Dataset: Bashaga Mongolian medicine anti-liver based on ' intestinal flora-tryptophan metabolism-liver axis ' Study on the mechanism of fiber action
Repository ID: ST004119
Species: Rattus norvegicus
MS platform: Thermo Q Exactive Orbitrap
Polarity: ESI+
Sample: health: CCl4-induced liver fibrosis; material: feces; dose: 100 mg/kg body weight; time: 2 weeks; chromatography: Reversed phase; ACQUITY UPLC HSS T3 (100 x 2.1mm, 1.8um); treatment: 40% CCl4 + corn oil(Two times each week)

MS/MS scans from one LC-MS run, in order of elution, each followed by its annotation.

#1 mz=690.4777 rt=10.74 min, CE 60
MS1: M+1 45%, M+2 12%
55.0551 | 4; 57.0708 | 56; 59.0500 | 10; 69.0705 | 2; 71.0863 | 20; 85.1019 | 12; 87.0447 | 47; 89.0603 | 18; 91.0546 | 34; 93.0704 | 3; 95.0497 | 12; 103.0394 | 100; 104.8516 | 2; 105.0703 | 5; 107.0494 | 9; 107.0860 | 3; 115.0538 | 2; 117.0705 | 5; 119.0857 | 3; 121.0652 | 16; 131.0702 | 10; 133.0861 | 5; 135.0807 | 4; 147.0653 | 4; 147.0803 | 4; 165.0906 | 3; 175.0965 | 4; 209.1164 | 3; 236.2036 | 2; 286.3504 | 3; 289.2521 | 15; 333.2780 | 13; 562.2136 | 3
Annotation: Ion C36H68NO11+, likely [M+NH4]+ of C36H64O11; structure open. Likely class: Phenol ethers.
Peak formulas, by exact mass: 57.0708 C4H9+ | 59.0500 C3H7O+ | 71.0863 C5H11+ | 85.1019 C6H13+ | 87.0447 C4H7O2+ | 89.0603 C4H9O2+ | 91.0546 C7H7+ | 95.0497 C6H7O+ | 103.0394 C4H7O3+ | 105.0703 C8H9+ | 107.0494 C7H7O+ | 117.0705 C9H9+ | 121.0652 C8H9O+ | 131.0702 C6H11O3+ | 133.0861 C6H13O3+ | 135.0807 C9H11O+ | 147.0803 C10H11O+ | 175.0965 C8H15O4+
Candidates for C36H64O11 [M+NH4]+, with the chance of each: CCCCCCCCCCCCc1ccc(OCCOCCOCCOCCOCCOCCOCCOCCOCC(=O)O)cc1 (in silico), p=0.22 | not listed, p=0.78

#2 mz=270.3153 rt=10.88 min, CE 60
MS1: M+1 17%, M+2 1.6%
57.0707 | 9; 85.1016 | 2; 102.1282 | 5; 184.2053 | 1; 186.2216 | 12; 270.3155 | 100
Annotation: Ion formula C18H40N+; adduct and structure open. Likely class: Organonitrogen compounds.
Peak formulas, by exact mass: 57.0707 C4H9+ | 85.1016 C6H13+ | 102.1282 C6H16N+ | 186.2216 C12H28N+ loss of C6H12 | 270.3155 precursor

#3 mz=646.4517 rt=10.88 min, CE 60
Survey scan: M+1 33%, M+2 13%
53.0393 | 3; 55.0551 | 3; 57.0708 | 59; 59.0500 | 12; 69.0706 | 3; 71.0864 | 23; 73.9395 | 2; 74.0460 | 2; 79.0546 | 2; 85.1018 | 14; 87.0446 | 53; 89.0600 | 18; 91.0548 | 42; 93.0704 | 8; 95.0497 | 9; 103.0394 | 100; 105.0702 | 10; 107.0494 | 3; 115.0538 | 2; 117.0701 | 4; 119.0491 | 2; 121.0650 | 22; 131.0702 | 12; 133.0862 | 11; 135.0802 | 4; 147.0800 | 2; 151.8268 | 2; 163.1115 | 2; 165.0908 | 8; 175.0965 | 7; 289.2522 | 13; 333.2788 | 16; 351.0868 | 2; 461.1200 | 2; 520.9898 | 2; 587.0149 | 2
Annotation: Ion C34H64NO10+, likely [M+NH4]+ of C34H60O10; structure open.
Peak formulas, by exact mass: 57.0708 C4H9+ | 59.0500 C3H7O+ | 71.0864 C5H11+ | 85.1018 C6H13+ | 87.0446 C4H7O2+ | 91.0548 C7H7+ | 93.0704 C7H9+ | 95.0497 C6H7O+ | 103.0394 C4H7O3+ | 105.0702 C8H9+ | 121.0650 C8H9O+ | 131.0702 C6H11O3+ | 165.0908 C10H13O2+ | 175.0965 C8H15O4+
Candidates for C34H60O10 [M+NH4]+, with the chance of each: CCCCCCCCCCCCc1ccc(OCCOCCOCCOCCOCCOCCOCCOCC(=O)O)cc1 (in silico), p=0.20 | not listed, p=0.80

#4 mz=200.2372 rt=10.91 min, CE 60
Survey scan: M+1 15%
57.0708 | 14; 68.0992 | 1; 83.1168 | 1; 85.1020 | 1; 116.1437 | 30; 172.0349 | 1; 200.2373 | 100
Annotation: Ion formula C13H30N+; adduct and structure open. Likely class: Organonitrogen compounds.
Peak formulas, by exact mass: 57.0708 C4H9+ | 85.1020 C6H13+ | 116.1437 C7H18N+ loss of C6H12 | 200.2373 precursor

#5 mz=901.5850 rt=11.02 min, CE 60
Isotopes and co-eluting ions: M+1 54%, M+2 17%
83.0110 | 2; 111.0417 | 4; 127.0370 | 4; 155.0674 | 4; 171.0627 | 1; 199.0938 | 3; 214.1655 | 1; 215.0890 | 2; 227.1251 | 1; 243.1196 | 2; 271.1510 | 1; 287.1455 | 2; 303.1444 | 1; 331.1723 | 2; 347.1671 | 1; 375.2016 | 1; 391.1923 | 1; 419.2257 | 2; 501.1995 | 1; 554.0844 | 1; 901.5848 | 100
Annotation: Unassigned.

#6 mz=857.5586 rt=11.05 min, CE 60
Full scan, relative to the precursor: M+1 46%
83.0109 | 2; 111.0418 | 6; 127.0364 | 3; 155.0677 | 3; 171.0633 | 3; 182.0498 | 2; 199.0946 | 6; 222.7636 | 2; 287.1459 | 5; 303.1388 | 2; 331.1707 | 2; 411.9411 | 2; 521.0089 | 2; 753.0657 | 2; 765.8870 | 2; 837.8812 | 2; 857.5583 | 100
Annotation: Unknown.

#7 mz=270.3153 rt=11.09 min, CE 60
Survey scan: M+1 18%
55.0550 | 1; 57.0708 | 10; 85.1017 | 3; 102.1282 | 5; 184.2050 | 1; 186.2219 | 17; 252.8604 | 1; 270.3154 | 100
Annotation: Ion formula C18H40N+; adduct and structure open. Likely class: Organonitrogen compounds.
Peak formulas, by exact mass: 57.0708 C4H9+ | 85.1017 C6H13+ | 102.1282 C6H16N+ | 186.2219 C12H28N+ loss of C6H12 | 270.3154 precursor

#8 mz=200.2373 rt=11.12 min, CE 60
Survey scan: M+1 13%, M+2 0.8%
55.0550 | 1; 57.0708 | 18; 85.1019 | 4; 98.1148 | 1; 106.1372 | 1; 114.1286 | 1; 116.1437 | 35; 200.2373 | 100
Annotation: Ion formula C13H30N+; adduct and structure open. Likely class: Organonitrogen compounds.
Peak formulas, by exact mass: 57.0708 C4H9+ | 85.1019 C6H13+ | 116.1437 C7H18N+ loss of C6H12 | 200.2373 precursor

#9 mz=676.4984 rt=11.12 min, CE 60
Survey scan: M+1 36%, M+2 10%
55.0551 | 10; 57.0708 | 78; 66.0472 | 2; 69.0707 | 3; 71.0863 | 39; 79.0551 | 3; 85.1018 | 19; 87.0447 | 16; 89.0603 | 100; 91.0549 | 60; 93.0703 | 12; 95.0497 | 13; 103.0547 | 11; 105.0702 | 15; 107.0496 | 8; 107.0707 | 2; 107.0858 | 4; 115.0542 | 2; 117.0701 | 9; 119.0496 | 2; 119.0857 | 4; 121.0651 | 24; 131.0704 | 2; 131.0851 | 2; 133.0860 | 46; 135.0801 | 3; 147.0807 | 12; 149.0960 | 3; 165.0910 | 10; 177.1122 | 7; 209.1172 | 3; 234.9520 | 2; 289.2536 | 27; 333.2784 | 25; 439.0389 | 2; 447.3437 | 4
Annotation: Ion C36H70NO10+, likely [M+NH4]+ of C36H66O10; structure open. Likely class: Phenol ethers.
Peak formulas, by exact mass: 55.0551 C4H7+ | 57.0708 C4H9+ | 71.0863 C5H11+ | 85.1018 C6H13+ | 87.0447 C4H7O2+ | 91.0549 C7H7+ | 93.0703 C7H9+ | 95.0497 C6H7O+ | 103.0547 C8H7+ | 105.0702 C8H9+ | 107.0496 C7H7O+ | 117.0701 C9H9+ | 119.0857 C9H11+ | 121.0651 C8H9O+ | 147.0807 C10H11O+ | 165.0910 C10H13O2+ | 289.2536 C20H33O+
Candidates for C36H66O10 [M+NH4]+, with the chance of each: CCCCCCCCCCCCc1ccc(OCCOCCOCCOCCOCCOCCOCCOCCOCCO)cc1, p=0.47 | CCCCCCCCCCc1ccc(OCCCCOCCOCCOCCOCCOCCOCCOCCOCCO)cc1 (in silico), p=0.03 | not listed, p=0.50

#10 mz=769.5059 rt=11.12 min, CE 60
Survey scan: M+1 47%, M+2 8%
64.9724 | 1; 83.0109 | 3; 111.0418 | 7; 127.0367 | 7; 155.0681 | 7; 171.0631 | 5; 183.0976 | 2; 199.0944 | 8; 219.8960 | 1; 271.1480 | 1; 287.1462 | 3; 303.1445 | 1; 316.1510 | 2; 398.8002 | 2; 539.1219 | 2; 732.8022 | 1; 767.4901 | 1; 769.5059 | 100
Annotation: Not annotated.

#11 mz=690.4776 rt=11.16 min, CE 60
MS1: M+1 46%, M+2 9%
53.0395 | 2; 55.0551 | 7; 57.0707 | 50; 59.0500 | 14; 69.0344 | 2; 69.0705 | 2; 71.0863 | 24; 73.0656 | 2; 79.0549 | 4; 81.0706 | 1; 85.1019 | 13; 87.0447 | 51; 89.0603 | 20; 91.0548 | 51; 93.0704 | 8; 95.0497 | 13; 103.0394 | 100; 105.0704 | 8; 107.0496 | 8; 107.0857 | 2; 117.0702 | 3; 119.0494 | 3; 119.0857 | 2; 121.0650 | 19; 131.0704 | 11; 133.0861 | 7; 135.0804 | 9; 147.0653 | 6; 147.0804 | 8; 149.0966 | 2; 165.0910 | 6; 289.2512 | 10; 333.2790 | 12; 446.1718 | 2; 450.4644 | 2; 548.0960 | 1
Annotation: Ion C36H68NO11+, likely [M+NH4]+ of C36H64O11; structure open. Likely class: Phenol ethers.
Peak formulas, by exact mass: 55.0551 C4H7+ | 57.0707 C4H9+ | 59.0500 C3H7O+ | 71.0863 C5H11+ | 85.1019 C6H13+ | 87.0447 C4H7O2+ | 89.0603 C4H9O2+ | 91.0548 C7H7+ | 93.0704 C7H9+ | 95.0497 C6H7O+ | 103.0394 C4H7O3+ | 105.0704 C8H9+ | 107.0496 C7H7O+ | 121.0650 C8H9O+ | 131.0704 C6H11O3+ | 133.0861 C6H13O3+ | 135.0804 C9H11O+ | 147.0653 C6H11O4+ | 147.0804 C10H11O+ | 165.0910 C10H13O2+
Candidates for C36H64O11 [M+NH4]+, with the chance of each: CCCCCCCCCCCCc1ccc(OCCOCCOCCOCCOCCOCCOCCOCCOCC(=O)O)cc1 (in silico), p=0.22 | not listed, p=0.78

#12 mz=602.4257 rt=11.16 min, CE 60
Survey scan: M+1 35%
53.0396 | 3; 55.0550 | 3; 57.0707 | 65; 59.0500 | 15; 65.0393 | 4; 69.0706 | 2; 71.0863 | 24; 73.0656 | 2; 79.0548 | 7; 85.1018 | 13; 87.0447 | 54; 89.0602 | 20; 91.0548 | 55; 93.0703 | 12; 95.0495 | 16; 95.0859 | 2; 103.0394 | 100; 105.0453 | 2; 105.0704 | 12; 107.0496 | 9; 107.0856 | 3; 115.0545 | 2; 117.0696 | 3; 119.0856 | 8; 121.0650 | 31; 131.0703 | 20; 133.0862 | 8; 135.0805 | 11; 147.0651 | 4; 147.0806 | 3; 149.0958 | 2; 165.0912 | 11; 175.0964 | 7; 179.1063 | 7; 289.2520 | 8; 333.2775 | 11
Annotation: Ion C32H60NO9+, likely [M+NH4]+ of C32H56O9; structure open. Likely class: Phenol ethers.
Peak formulas, by exact mass: 57.0707 C4H9+ | 59.0500 C3H7O+ | 65.0393 C5H5+ | 71.0863 C5H11+ | 79.0548 C6H7+ | 85.1018 C6H13+ | 87.0447 C4H7O2+ | 91.0548 C7H7+ | 93.0703 C7H9+ | 95.0495 C6H7O+ | 103.0394 C4H7O3+ | 105.0704 C8H9+ | 107.0496 C7H7O+ | 119.0856 C9H11+ | 121.0650 C8H9O+ | 131.0703 C6H11O3+ | 135.0805 C9H11O+ | 165.0912 C10H13O2+ | 175.0964 C8H15O4+
Candidates for C32H56O9 [M+NH4]+, with the chance of each: CCCCCCCCCCCCc1ccc(OCCOCCOCCOCCOCCOCCOCC(=O)O)cc1 (in silico), p=0.19 | CCCCCCCCCCc1ccc(OCCOCCOCCOCCOCCOCCOCCC(=O)OC)cc1 (in silico), p=0.03 | not listed, p=0.78

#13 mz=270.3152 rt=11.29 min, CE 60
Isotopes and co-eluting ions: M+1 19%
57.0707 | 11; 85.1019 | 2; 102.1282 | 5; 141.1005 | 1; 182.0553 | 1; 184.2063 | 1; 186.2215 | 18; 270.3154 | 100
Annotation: Ion formula C18H40N+; adduct and structure open. Likely class: Organonitrogen compounds.
Peak formulas, by exact mass: 57.0707 C4H9+ | 85.1019 C6H13+ | 102.1282 C6H16N+ | 184.2063 C12H26N+ loss of C6H14 | 186.2215 C12H28N+ loss of C6H12 | 270.3154 precursor

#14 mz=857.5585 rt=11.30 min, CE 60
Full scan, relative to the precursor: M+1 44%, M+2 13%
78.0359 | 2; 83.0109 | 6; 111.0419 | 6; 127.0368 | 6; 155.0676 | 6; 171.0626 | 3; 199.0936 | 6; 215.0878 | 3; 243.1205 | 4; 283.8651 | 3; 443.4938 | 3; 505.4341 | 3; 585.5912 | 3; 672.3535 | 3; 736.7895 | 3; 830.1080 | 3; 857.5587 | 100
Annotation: Not annotated.

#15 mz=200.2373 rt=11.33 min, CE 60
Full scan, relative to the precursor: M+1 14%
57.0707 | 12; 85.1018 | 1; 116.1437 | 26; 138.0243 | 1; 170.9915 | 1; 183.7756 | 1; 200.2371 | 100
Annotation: Ion formula C13H30N+; adduct and structure open. Likely class: Organonitrogen compounds.
Peak formulas, by exact mass: 57.0707 C4H9+ | 116.1437 C7H18N+ loss of C6H12 | 200.2371 precursor

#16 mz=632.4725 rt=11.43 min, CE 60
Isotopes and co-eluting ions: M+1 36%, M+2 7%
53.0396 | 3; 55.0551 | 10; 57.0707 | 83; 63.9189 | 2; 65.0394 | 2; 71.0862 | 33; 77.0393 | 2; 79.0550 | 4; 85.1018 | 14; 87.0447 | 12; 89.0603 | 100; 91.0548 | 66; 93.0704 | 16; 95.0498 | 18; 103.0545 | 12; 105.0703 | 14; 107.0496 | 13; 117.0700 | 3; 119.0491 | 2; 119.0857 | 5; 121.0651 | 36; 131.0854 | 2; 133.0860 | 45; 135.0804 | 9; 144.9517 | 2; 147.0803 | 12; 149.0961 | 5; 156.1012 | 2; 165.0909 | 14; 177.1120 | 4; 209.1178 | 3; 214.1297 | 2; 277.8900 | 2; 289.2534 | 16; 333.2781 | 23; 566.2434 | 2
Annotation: Ion C34H66NO9+, likely [M+NH4]+ of C34H62O9; structure open. Likely class: Phenol ethers.
Peak formulas, by exact mass: 55.0551 C4H7+ | 57.0707 C4H9+ | 71.0862 C5H11+ | 79.0550 C6H7+ | 85.1018 C6H13+ | 87.0447 C4H7O2+ | 91.0548 C7H7+ | 93.0704 C7H9+ | 95.0498 C6H7O+ | 103.0545 C8H7+ | 105.0703 C8H9+ | 107.0496 C7H7O+ | 119.0857 C9H11+ | 121.0651 C8H9O+ | 135.0804 C9H11O+ | 147.0803 C10H11O+ | 149.0961 C10H13O+ | 165.0909 C10H13O2+ | 289.2534 C20H33O+
Candidates for C34H62O9 [M+NH4]+, with the chance of each: CCCCCCCCCCCCc1ccc(OCCOCCOCCOCCOCCOCCOCCOCCO)cc1 (in silico), p=0.15 | CCCCCCCCCCc1ccc(OCCCCOCCOCCOCCOCCOCCOCCOCCO)cc1 (in silico), p=0.03 | not listed, p=0.82

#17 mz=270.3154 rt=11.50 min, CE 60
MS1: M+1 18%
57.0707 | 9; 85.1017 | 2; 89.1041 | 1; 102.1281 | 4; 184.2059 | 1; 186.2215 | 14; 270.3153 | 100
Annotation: Ion formula C18H40N+; adduct and structure open. Likely class: Organonitrogen compounds.
Peak formulas, by exact mass: 57.0707 C4H9+ | 85.1017 C6H13+ | 102.1281 C6H16N+ | 184.2059 C12H26N+ loss of C6H14 | 186.2215 C12H28N+ loss of C6H12 | 270.3153 precursor

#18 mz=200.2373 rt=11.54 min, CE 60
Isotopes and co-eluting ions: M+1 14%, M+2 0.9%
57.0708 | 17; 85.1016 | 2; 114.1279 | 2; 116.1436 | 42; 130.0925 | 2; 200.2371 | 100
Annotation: Ion formula C13H30N+; adduct and structure open. Likely class: Organonitrogen compounds.
Peak formulas, by exact mass: 57.0708 C4H9+ | 85.1016 C6H13+ | 114.1279 C7H16N+ loss of C6H14 | 116.1436 C7H18N+ loss of C6H12 | 200.2371 precursor
